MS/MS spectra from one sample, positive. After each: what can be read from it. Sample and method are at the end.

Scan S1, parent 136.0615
(92.0244, 18) [C4H2N3+ loss of CH4N2]
(92.0503, 4)
(94.0386, 7)
(94.0666, 3)
(110.0610, 3)
(119.0352, 100) [C5H3N4+ loss of NH3]
(120.0375, 9)
(136.0615, 55) [precursor]
Assignment: Neutral formula C5H5N5 ([M+H]+); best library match Adenine, SMILES Nc1ncnc2[nH]cnc12. (Organoheterocyclic compounds > Imidazopyrimidines). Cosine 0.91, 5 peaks. Observed at 0.3 min.

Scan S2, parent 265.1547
(117.0330, 21) [C8H5O+ loss of C6H16N2O2]
(145.0276, 99) [C9H5O2+ loss of C5H16N2O]
(146.0298, 8)
(149.0600, 29) [C9H9O2+ (*C=Cc1ccc(O)c(OC)c1)]
(177.0549, 100) [C10H9O3+ feruloyl acylium]
(178.0568, 7)
Assignment: Feruloylputrescine, C14H20N2O3, [M+H]+, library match (level 2). SMILES COc1cc(C=CC(=O)NCCCCN)ccc1O. (Phenylpropanoids and polyketides > Cinnamic acids and derivatives). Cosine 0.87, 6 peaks. Observed at 1.9 min.

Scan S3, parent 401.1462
(111.0083, 5) [C5H3O3+]
(129.0202, 13)
(162.0706, 4)
(175.0374, 3)
(176.0462, 3)
(178.0635, 5)
(185.0798, 7) [C9H13O4+]
(190.0629, 23) [C11H10O3+•]
(193.0851, 17) [C11H13O3+]
(206.0538, 8)
(221.0810, 100) [C12H13O4+ loss of C6H12O6]
(222.0849, 9)
Assignment: C18H25O10+; most likely C18H24O10 as [M+H]+. No structure assigned. Class: Cinnamic acids and derivatives. Observed at 3.9 min.

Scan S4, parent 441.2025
(117.0334, 3) [C8H5O+]
(145.0279, 31) [C9H5O2+]
(146.0312, 5)
(149.0596, 4) [C9H9O2+]
(177.0547, 100) [C10H9O3+]
(178.0572, 11)
(248.1288, 3) [C14H18NO3+ loss of C10H11NO3]
(265.1545, 10) [C14H21N2O3+ loss of C10H8O3]
Assignment: [M+H]+ of C24H28N2O6. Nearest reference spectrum Diferuloyl putrescine, COc1cc(C=CC(=O)NCCCCNC(=O)C=Cc2ccc(O)c(OC)c2)ccc1O; the fit is partial, so an isomer is as likely. Class: Benzenoids > Phenols. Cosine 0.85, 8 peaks. Observed at 4.5 min.

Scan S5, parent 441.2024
(117.0325, 4) [C8H5O+]
(145.0280, 33) [C9H5O2+]
(146.0312, 4)
(149.0593, 3) [C9H9O2+ (*C=Cc1ccc(O)c(OC)c1)]
(177.0544, 100) [C10H9O3+ feruloyl acylium]
(178.0577, 13)
(265.1545, 10) [C14H21N2O3+ (*NCCCCNC(=O)C=Cc1ccc(O)c(OC)c1)]
Assignment: [M+H]+ of Diferuloyl putrescine (C24H28N2O6); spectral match. COc1cc(C=CC(=O)NCCCCNC(=O)C=Cc2ccc(O)c(OC)c2)ccc1O. Class: Benzenoids > Phenols. Observed at 4.5 min.

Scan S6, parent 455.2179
(117.0324, 5) [C8H5O+]
(145.0282, 23) [C9H5O2+]
(146.0344, 5)
(177.0542, 100) [C10H9O3+]
(178.0566, 12)
(279.1682, 15)
Assignment: C25H31N2O6+; most likely C25H30N2O6 as [M+H]+. No structure assigned. Class: Cinnamic acids and derivatives. Observed at 4.6 min.
Ranked candidates for C25H30N2O6 [M+H]+: COc1cc(C=CC(=O)NCCCCCNC(=O)C=Cc2ccc(O)c(OC)c2)ccc1O (in silico): 0.21 | something else: 0.79

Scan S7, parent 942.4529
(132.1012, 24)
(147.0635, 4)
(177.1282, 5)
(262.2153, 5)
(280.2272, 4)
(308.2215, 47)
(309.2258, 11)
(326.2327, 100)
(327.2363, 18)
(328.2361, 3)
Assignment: No annotation. Observed at 4.8 min.

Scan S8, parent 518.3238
(86.0958, 3)
(104.1066, 19) [C5H14NO+]
(124.9995, 7) [C2H6O4P+]
(184.0732, 100) [C5H15NO4P+]
(185.0756, 7)
(258.1104, 3)
(500.3130, 4)
(518.3224, 14) [precursor]
Assignment: Level 3: LPC 18:3 | C26H48NO7P | [M+H]+. Observed at 6.5 min.

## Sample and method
Source given for the study: food metagenome
Instrument: maXis
Preparation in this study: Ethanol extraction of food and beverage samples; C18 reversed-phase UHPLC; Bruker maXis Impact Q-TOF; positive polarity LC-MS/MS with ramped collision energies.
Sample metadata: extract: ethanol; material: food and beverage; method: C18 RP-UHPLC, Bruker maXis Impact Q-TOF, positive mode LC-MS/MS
Title: Global Foodomics dataset 3500
